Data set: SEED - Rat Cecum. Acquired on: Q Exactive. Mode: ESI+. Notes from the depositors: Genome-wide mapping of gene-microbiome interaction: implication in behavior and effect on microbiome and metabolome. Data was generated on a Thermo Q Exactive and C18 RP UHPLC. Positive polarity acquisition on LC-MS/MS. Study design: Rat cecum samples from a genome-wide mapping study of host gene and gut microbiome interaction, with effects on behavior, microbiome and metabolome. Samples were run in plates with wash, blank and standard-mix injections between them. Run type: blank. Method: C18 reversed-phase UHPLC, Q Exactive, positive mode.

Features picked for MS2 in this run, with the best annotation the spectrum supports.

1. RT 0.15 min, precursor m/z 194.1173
picco 58.0656: 17 C3H8N+
picco 135.0440: 70 C8H7O2+ (C3H9N lost)
picco 194.1174: 100 C11H16NO2+ precursor
Interpretation: Ion formula C11H16NO2+; adduct and structure open.
Ranked candidates for C11H16NO2 [M]+: (4-carboxyphenyl)methyl-trimethylazanium, C[N+](C)(C)Cc1ccc(C(=O)O)cc1 (30%); not listed (70%)

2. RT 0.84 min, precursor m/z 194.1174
picco 58.0655: 18 C3H8N+
picco 135.0440: 62 C8H7O2+ (C3H9N lost)
picco 136.0471: 2
picco 194.1174: 100 C11H16NO2+ precursor
Interpretation: Ion formula C11H16NO2+; adduct and structure open.
Ranked candidates for C11H16NO2 [M]+: (4-carboxyphenyl)methyl-trimethylazanium, C[N+](C)(C)Cc1ccc(C(=O)O)cc1 (30%); not listed (70%)

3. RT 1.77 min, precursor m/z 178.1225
picco 58.0656: 20 C3H8N+
picco 91.0540: 15 C7H7+ (C4H9NO lost)
picco 119.0490: 39 C8H7O+ (C3H9N lost)
picco 134.0967: 4 C9H12N+ (C2H4O lost)
picco 150.8890: 3
picco 155.9738: 4
picco 178.1223: 100 C11H16NO+ precursor
Interpretation: Ion formula C11H16NO+; adduct and structure open.
Ranked candidates for C11H16NO [M]+: (3-formylphenyl)methyl-trimethylazanium, C[N+](C)(C)Cc1cccc(C=O)c1 (18%); (2-formylphenyl)methyl-trimethylazanium, C[N+](C)(C)Cc1ccccc1C=O (18%); trimethyl(phenacyl)azanium, C[N+](C)(C)CC(=O)c1ccccc1 (16%); (4-formylphenyl)methyl-trimethylazanium, C[N+](C)(C)Cc1ccc(C=O)cc1 (4%); not listed (44%)

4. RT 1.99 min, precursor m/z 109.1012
picco 55.0547: 6 C4H7+ (C4H6 lost)
picco 67.0545: 100 C5H7+ (C3H6 lost)
picco 69.0700: 3
picco 72.9372: 6
picco 79.0544: 15 C6H7+ (C2H6 lost)
picco 81.0700: 40 C6H9+ (C2H4 lost)
picco 87.0040: 38
picco 109.1011: 88 C8H13+ precursor
Interpretation: Ion formula C8H13+; adduct and structure open.

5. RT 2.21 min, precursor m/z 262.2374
picco 56.0499: 2 C3H6N+
picco 58.0655: 4 C3H8N+
picco 71.0129: 2 C3H3O2+
picco 74.0603: 11 C3H8NO+
picco 88.0758: 5 C4H10NO+
picco 169.0777: 3
picco 193.1368: 3
picco 214.2165: 40 C13H28NO+ (CH4O2 lost)
picco 262.2375: 100 C14H32NO3+ precursor
Interpretation: Ion formula C14H32NO3+; adduct and structure open.

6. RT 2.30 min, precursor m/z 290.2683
picco 56.0498: 6 C3H6N+
picco 57.0703: 3 C4H9+
picco 58.0655: 7 C3H8N+
picco 60.0447: 1
picco 74.0601: 10 C3H8NO+
picco 88.0757: 12 C4H10NO+
picco 118.0861: 5 C5H12NO2+
picco 122.0812: 12 C4H12NO3+
picco 242.2479: 44 C15H32NO+ (CH4O2 lost)
picco 243.2509: 2
picco 250.1777: 2
picco 272.2582: 2
picco 290.2685: 100 C16H36NO3+ precursor
Interpretation: Ion formula C16H36NO3+; adduct and structure open. Likely class: Organonitrogen compounds.

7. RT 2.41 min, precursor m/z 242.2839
picco 50.9465: 6
picco 51.9289: 5
picco 54.0700: 6
picco 57.0703: 10 C4H9+
picco 71.0861: 15 C5H11+
picco 130.1583: 7 C8H20N+
picco 226.0804: 13
picco 242.2842: 100 C16H36N+ precursor
Interpretation: Ion formula C16H36N+; adduct and structure open. Likely class: Organonitrogen compounds.

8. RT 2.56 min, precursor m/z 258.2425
picco 50.9491: 5
picco 57.0703: 13 C4H9+
picco 58.0656: 29 C3H8N+
picco 62.0605: 31 C2H8NO+
picco 200.8965: 7
picco 212.2366: 7 C14H30N+ (CH2O2 lost)
picco 230.2479: 100 C14H32NO+ (CO lost)
picco 240.2319: 38 C15H30NO+ (H2O lost)
picco 258.2427: 79 C15H32NO2+ precursor
Interpretation: Likely formula C15H31NO2 ([M+H]+, ion C15H32NO2+).
Ranked candidates for C15H31NO2 [M+H]+: CCCCCCCCCCCCN(C=O)CCO (in silico) (20%); not listed (80%)

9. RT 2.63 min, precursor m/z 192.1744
picco 73.9688: 2
picco 128.9741: 2
picco 128.9956: 2
picco 130.9667: 3
picco 146.9825: 2
picco 148.1117: 28 C10H14N+ (C3H8 lost)
picco 148.9766: 3
picco 149.1162: 3
picco 168.9460: 8
picco 169.9898: 2
picco 174.1276: 4
picco 175.1224: 2
picco 192.1744: 100 C13H22N+ precursor
Interpretation: Ion formula C13H22N+; adduct and structure open.

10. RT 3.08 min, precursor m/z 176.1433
picco 54.0327: 2
picco 134.0961: 19 C9H12N+ (C3H6 lost)
picco 135.9293: 2
picco 176.1433: 100 C12H18N+ precursor
Interpretation: Ion formula C12H18N+; adduct and structure open.

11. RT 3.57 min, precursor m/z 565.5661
picco 281.2949: 29 C18H37N2+
picco 282.2784: 100 C18H36NO+
picco 283.2818: 9
picco 299.3056: 21 C18H39N2O+
picco 309.3259: 33 C20H41N2+
picco 310.3094: 87 C20H40NO+
picco 311.3129: 9
picco 327.3363: 18 C20H43N2O+
picco 565.5681: 5 C36H73N2O2+ precursor
Interpretation: Likely formula C36H72N2O2 ([M+H]+, ion C36H73N2O2+). Likely class: Fatty Acyls.
Ranked candidates for C36H72N2O2 [M+H]+: N-[2-(hexadecanoylamino)ethyl]octadecanamide, CCCCCCCCCCCCCCCCCC(=O)NCCNC(=O)CCCCCCCCCCCCCCC (56%); not listed (44%)

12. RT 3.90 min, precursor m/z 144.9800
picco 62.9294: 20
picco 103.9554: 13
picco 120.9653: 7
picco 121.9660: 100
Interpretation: Unassigned.

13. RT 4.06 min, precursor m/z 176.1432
picco 102.8544: 3
picco 134.0962: 13 C9H12N+ (C3H6 lost)
picco 140.9165: 3
picco 153.9356: 3
picco 176.1430: 100 C12H18N+ precursor
Interpretation: Ion formula C12H18N+; adduct and structure open.

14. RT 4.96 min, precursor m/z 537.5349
picco 50.0176: 4
picco 75.9153: 4
picco 95.9457: 6
picco 213.7674: 5
picco 268.7974: 6
picco 281.2945: 21 C18H37N2+
picco 282.2783: 100 C18H36NO+
picco 299.3055: 12 C18H39N2O+
Interpretation: Likely formula C34H68N2O2 ([M+H]+, ion C34H69N2O2+). Likely class: Fatty Acyls.
Ranked candidates for C34H68N2O2 [M+H]+: N-[2-(hexadecanoylamino)ethyl]hexadecanamide, CCCCCCCCCCCCCCCC(=O)NCCNC(=O)CCCCCCCCCCCCCCC (56%); 2-hexyl-N-[2-(2-hexyldecanoylamino)ethyl]decanamide, CCCCCCCCC(CCCCCC)C(=O)NCCNC(=O)C(CCCCCC)CCCCCCCC (4%); not listed (40%)

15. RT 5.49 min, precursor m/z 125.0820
picco 59.0608: 2 C2H7N2+ (C3H2N2 lost)
picco 66.0419: 2
picco 80.9463: 2
picco 83.0604: 19 C4H7N2+ (CH2N2 lost)
picco 84.0445: 4
picco 84.0558: 8 C3H6N3+ (C2H3N lost)
picco 84.1138: 2
picco 103.0161: 2
picco 107.0603: 7
picco 125.0821: 100 C5H9N4+ precursor
Interpretation: Ion formula C5H9N4+; adduct and structure open.

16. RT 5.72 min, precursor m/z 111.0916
picco 69.0450: 1 C3H5N2+ (C3H6 lost)
picco 69.0782: 1
picco 69.8904: 1
picco 70.0289: 1
picco 70.0654: 18 C4H8N+ (C2H3N lost)
picco 78.0049: 1
picco 83.0604: 5 C4H7N2+ (C2H4 lost)
picco 111.0916: 100 C6H11N2+ precursor
Interpretation: Ion formula C6H11N2+; adduct and structure open.

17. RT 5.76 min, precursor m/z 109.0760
picco 68.0497: 5 C4H6N+ (C2H3N lost)
picco 69.0451: 2 C3H5N2+ (C3H4 lost)
picco 82.0653: 1 C5H8N+ (HCN lost)
picco 87.0040: 4
picco 93.0573: 1 C6H7N+•
picco 109.0760: 100 C6H9N2+ precursor
Interpretation: Ion formula C6H9N2+; adduct and structure open.

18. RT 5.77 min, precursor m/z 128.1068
picco 58.0656: 2 C3H8N+ (C4H6O lost)
picco 59.0608: 10
picco 59.9307: 8
picco 60.0447: 2 C2H6NO+ (C5H8 lost)
picco 69.0702: 22 C5H9+ (C2H5NO lost)
picco 70.0654: 17 C4H8N+ (C3H6O lost)
picco 85.0398: 3
picco 85.0760: 2
picco 86.0964: 2 C5H12N+ (C2H2O lost)
picco 86.9410: 2
picco 87.0189: 7
picco 111.0917: 4
picco 118.9676: 3
picco 128.1069: 100 C7H14NO+ precursor
Interpretation: Ion formula C7H14NO+; adduct and structure open.

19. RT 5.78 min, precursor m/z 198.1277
picco 69.0703: 4 C5H9+
picco 74.0967: 15
picco 83.0858: 4
picco 91.0542: 100 C7H7+
picco 100.0757: 4
picco 156.1748: 5
picco 181.1005: 3
picco 198.1280: 21 C14H16N+ precursor
Interpretation: Ion formula C14H16N+; adduct and structure open. Likely class: Benzene and substituted derivatives.

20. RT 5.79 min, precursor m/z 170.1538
picco 60.0448: 22 C2H6NO+
picco 69.0702: 45 C5H9+
picco 72.0446: 9 C3H6NO+ (C7H14 lost)
picco 72.9374: 4
picco 83.0856: 9 C6H11+ (C4H9NO lost)
picco 88.9684: 4
picco 89.0710: 12
picco 92.0495: 9
picco 93.0572: 4
picco 111.1168: 16 C8H15+ (C2H5NO lost)
picco 128.1433: 100 C8H18N+ (C2H2O lost)
picco 128.9507: 34
picco 146.9613: 34
picco 170.1539: 69 C10H20NO+ precursor
Interpretation: Ion formula C10H20NO+; adduct and structure open.

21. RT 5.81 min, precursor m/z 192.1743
picco 133.0648: 4
picco 148.1120: 100 C10H14N+ (C3H8 lost)
picco 149.1157: 20
picco 150.1026: 5
picco 174.1272: 7
picco 192.1747: 39 C13H22N+ precursor
Interpretation: Ion formula C13H22N+; adduct and structure open.

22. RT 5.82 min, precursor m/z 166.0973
picco 83.0605: 12 C4H7N2+ (C4H5NO lost)
picco 124.0869: 100 C6H10N3+ (C2H2O lost)
picco 125.0709: 9 C6H9N2O+ (C2H3N lost)
picco 125.0821: 10
picco 125.0904: 3
picco 142.9670: 3
picco 148.0868: 11 C8H10N3+ (H2O lost)
picco 166.0973: 26 C8H12N3O+ precursor
Interpretation: Likely formula C8H11N3O ([M+H]+, ion C8H12N3O+).
Ranked candidates for C8H11N3O [M+H]+: N-(2,5-dimethylpyrimidin-4-yl)acetamide, CC(=O)Nc1nc(C)ncc1C (in silico) (9%); CC(=O)Nc1cnc(C)nc1C (in silico) (4%); CC(=O)Nc1nc(C)cnc1C (in silico) (4%); not listed (83%)

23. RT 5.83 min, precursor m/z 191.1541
picco 148.1120: 100 C10H14N+ (C2H5N lost)
picco 149.1168: 5
picco 150.1023: 3
picco 174.1277: 7 C12H16N+ (NH3 lost)
picco 191.1540: 85 C12H19N2+ precursor
Interpretation: Likely formula C12H18N2 ([M+H]+, ion C12H19N2+).

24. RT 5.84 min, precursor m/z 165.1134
picco 66.0342: 5 C4H4N+ (C4H9N3 lost)
picco 83.0605: 77 C4H7N2+ (C4H6N2 lost)
picco 107.0603: 2
picco 123.0915: 4 C7H11N2+ (CH2N2 lost)
picco 124.0869: 46 C6H10N3+ (C2H3N lost)
picco 125.0710: 5
picco 125.0821: 7 C5H9N4+ (C3H4 lost)
picco 142.9668: 5
picco 147.0915: 4
picco 148.0868: 67 C8H10N3+ (NH3 lost)
picco 149.0926: 3
picco 165.1136: 100 C8H13N4+ precursor
Interpretation: Ion formula C8H13N4+; adduct and structure open.

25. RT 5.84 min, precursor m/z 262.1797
picco 57.0703: 6 C4H9+
picco 58.0656: 24 C3H8N+
picco 70.0995: 1
picco 71.0861: 1
picco 73.0286: 1 C3H5O2+
picco 161.8228: 1
picco 179.1058: 2 C11H15O2+ (C5H9N lost)
picco 189.0901: 6 C12H13O2+ (C4H11N lost)
picco 206.1178: 2 C12H16NO2+ (C4H8 lost)
picco 245.1529: 2 C16H21O2+ (NH3 lost)
picco 262.1800: 100 C16H24NO2+ precursor
Interpretation: Ion formula C16H24NO2+; adduct and structure open.

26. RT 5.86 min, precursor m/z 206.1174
picco 58.0656: 52 C3H8N+
picco 83.0605: 13
picco 107.0603: 10
picco 123.0439: 30 C7H7O2+ (C5H9N lost)
picco 124.0869: 20
picco 148.0868: 18
picco 149.0599: 17 C9H9O2+ (C3H7N lost)
picco 161.0959: 7 C11H13O+ (CH3NO lost)
picco 162.1278: 10 C11H16N+ (CO2 lost)
picco 165.0913: 12 C10H13O2+ (C2H3N lost)
picco 165.1134: 28
picco 189.0905: 21 C12H13O2+ (NH3 lost)
picco 190.0969: 12
picco 206.1168: 100 C12H16NO2+ precursor
Interpretation: Ion formula C12H16NO2+; adduct and structure open.

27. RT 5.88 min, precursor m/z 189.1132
picco 66.0341: 1 C4H4N+
picco 107.0603: 6 C6H7N2+ (C4H6N2 lost)
picco 108.0554: 1 C5H6N3+ (C5H7N lost)
picco 132.0554: 1 C7H6N3+ (C3H7N lost)
picco 147.0914: 1 C9H11N2+ (CH2N2 lost)
picco 148.0868: 12 C8H10N3+ (C2H3N lost)
picco 149.0712: 1
picco 149.0822: 3 C7H9N4+ (C3H4 lost)
picco 162.1030: 1 C9H12N3+ (HCN lost)
picco 171.0919: 1
picco 172.0867: 10 C10H10N3+ (NH3 lost)
picco 173.0822: 3 C9H9N4+ (CH4 lost)
picco 174.1148: 1
picco 189.1136: 100 C10H13N4+ precursor
Interpretation: Ion formula C10H13N4+; adduct and structure open.

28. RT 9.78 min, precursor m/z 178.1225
picco 58.0655: 22 C3H8N+
picco 69.0531: 3
picco 91.0542: 16 C7H7+ (C4H9NO lost)
picco 119.0491: 48 C8H7O+ (C3H9N lost)
picco 134.0960: 4 C9H12N+ (C2H4O lost)
picco 155.9745: 5
picco 178.1224: 100 C11H16NO+ precursor
Interpretation: Ion formula C11H16NO+; adduct and structure open.
Ranked candidates for C11H16NO [M]+: (3-formylphenyl)methyl-trimethylazanium, C[N+](C)(C)Cc1cccc(C=O)c1 (18%); (2-formylphenyl)methyl-trimethylazanium, C[N+](C)(C)Cc1ccccc1C=O (18%); trimethyl(phenacyl)azanium, C[N+](C)(C)CC(=O)c1ccccc1 (16%); (4-formylphenyl)methyl-trimethylazanium, C[N+](C)(C)Cc1ccc(C=O)cc1 (4%); not listed (44%)

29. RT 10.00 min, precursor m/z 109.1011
picco 55.0546: 7 C4H7+ (C4H6 lost)
picco 67.0545: 100 C5H7+ (C3H6 lost)
picco 72.9371: 4
picco 79.0544: 11 C6H7+ (C2H6 lost)
picco 81.0699: 40 C6H9+ (C2H4 lost)
picco 87.0040: 26
picco 109.1010: 90 C8H13+ precursor
Interpretation: Ion formula C8H13+; adduct and structure open.

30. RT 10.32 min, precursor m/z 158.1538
picco 57.0703: 11 C4H9+
picco 76.9331: 3
picco 102.0912: 41 C5H12NO+ (C4H8 lost)
picco 116.1065: 1
picco 117.9593: 9
picco 135.9700: 3
picco 158.1538: 100 C9H20NO+ precursor
Interpretation: Likely formula C9H19NO ([M+H]+, ion C9H20NO+).
